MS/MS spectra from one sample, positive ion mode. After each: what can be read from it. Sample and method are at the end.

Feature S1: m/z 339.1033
(91.0540, 100) C7H7+
(127.0379, 18) C6H7O3+
(81.0336, 14) C5H5O+
(85.0270, 12) C4H5O2+
(69.0342, 7) C4H5O+
(109.0275, 7) C6H5O2+
(177.0553, 6) C10H9O3+
(92.0579, 6)
(87.0075, 5) C3H3O3+
What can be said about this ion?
Ion formula C16H19O8+; adduct and structure open. Confidence 1.00. Observed at 321 s.
Ranked candidates for C16H20O9 [M+H-H2O]+: O=C(O)CC(=O)OCC1OC(OCc2ccccc2)C(O)C(O)C1O: 30% | none of these: 70%

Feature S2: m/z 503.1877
(137.0613, 100) C8H9O2+
(175.0748, 69) C11H11O2+
(311.1260, 52) C19H19O4+
(323.1332, 32) C13H23O9+
(291.0998, 25) C19H15O3+
(279.1007, 23) C18H15O3+
(161.0608, 22) C10H9O2+
(187.0744, 21) C12H11O2+
(85.0276, 21) C4H5O2+
(163.0732, 18)
(324.1284, 17)
(235.1653, 15)
(199.0777, 15)
(127.0373, 11) C6H7O3+
(292.1099, 11)
(138.0655, 11)
(145.0491, 10) C6H9O4+
(312.1295, 10)
(201.0877, 9)
(87.0475, 8)
(195.0982, 8)
(263.1153, 8) C11H19O7+
What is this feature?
Ion formula C26H31O10+; adduct and structure open. Confidence 1.00. Observed at 390 s.

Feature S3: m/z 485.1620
(177.0549, 100) C10H9O3+
(85.0282, 35) C4H5O2+
(71.0497, 26) C4H7O+
(129.0549, 14) C6H9O3+
(339.1107, 13) C16H19O8+
(178.0598, 11)
(147.0627, 10)
(179.0711, 4) C10H11O3+
(97.0271, 4) C5H5O2+
Best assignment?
Ion formula C22H29O12+; adduct and structure open. Confidence 0.99. Observed at 461 s.

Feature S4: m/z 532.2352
(149.0960, 100) C10H13O+
(101.0599, 65) C5H9O2+
(249.1486, 39) C15H21O3+
(150.0993, 13)
(250.1470, 6)
(127.0388, 5) C6H7O3+
Identity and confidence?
Likely formula C24H34O12 ([M+NH4]+, ion C24H38NO12+). Confidence 0.91. Observed at 510 s.

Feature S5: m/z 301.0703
(301.0705, 100) C16H13O6+ precursor
(286.0491, 65)
(85.0653, 17)
(81.0697, 9)
(287.0617, 8)
(258.0561, 8)
(149.0609, 7) C9H9O2+
(69.0336, 6) C4H5O+
(107.0855, 6)
(149.0976, 5)
(165.1231, 5)
(135.1227, 5)
(249.3046, 4)
(57.0672, 4)
(125.0552, 4)
(83.0092, 4)
Identity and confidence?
Ion formula probably C16H13O6+. Class: Flavonoids. Confidence 0.90. Observed at 571 s.

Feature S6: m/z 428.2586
(201.1261, 100) C14H17O+
(297.1719, 62)
(113.0960, 56) C7H13O+
(191.1419, 54) C13H19O+
(95.0484, 47) C6H7O+
(219.1335, 46)
(375.2206, 46) C22H31O5+ loss of 2 H2O + NH3
(237.1499, 44) C14H21O3+
(315.1943, 33) C20H27O3+
(269.1908, 27) C19H25O+
(175.1484, 26) C13H19+
(133.1016, 23) C10H13+
(255.1575, 23) C14H23O4+
(119.0845, 22) C9H11+
(333.2068, 18) C20H29O4+ loss of C2H9NO3
(203.1433, 17) C14H19O+
(95.0835, 16) C7H11+
(376.2194, 13)
(231.1417, 13)
(202.1333, 13)
(192.1426, 12)
(209.1515, 11) C13H21O2+
What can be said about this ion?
Ion formula C22H38NO7+; adduct and structure open. Class: Prenol lipids. Confidence 1.00. Observed at 794 s.

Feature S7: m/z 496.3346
(184.0731, 100) C5H15NO4P+
(104.1067, 65) C5H14NO+
(496.3388, 34) C24H51NO7P+ precursor
(478.3380, 6)
(185.0819, 5) C9H13O4+
(313.2755, 4) C19H37O3+
(105.1097, 4)
What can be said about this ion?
Ion formula C24H51NO7P+; adduct and structure open. Class: Glycerophospholipids. Confidence 0.99. Observed at 973 s.

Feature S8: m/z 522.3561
(184.0729, 100) C5H15NO4P+
(104.1071, 72) C5H14NO+
(522.3551, 35) C26H53NO7P+ precursor
(165.1319, 11)
(504.3373, 8)
(487.3040, 6)
(469.2958, 6)
(137.1318, 5) C10H17+
(505.3608, 5)
(137.1620, 5)
(85.0637, 5) C5H9O+
(185.0767, 4)
Best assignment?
Ion formula C26H53NO7P+; adduct and structure open. Class: Glycerophospholipids. Confidence 1.00. Observed at 1009 s.

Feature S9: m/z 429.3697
(165.0913, 100) C10H13O2+
(191.1093, 16)
(205.1235, 16) C13H17O2+
(166.1143, 11)
(163.1147, 11)
(177.0941, 10)
(85.1005, 10) C6H13+
(219.1402, 7) C14H19O2+
(72.0870, 6)
(164.1118, 6)
(71.0853, 6) C5H11+
(173.0971, 6) C12H13O+
(95.0834, 6)
(215.1464, 5)
(261.2034, 5)
(271.2119, 4)
(233.1510, 4) C15H21O2+
Best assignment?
Ion formula C29H49O2+; adduct and structure open. Class: Prenol lipids. Confidence 0.98. Observed at 1536 s.
Ranked candidates for C29H48O2 [M+H]+: Cc1c(C)c2c(c(C)c1O)CCC(C)(C=CCC(C)CCCC(C)CCCC(C)C)O2: 26% | none of these: 74%

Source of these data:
Organism: Myoporum montanum
Acquired on: micrOTOF-Q II
Preparation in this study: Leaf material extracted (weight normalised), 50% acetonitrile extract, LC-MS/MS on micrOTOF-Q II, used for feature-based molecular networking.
This injection: setting: widespread; phylogenetic clade: ag; material: leaf extract
Study: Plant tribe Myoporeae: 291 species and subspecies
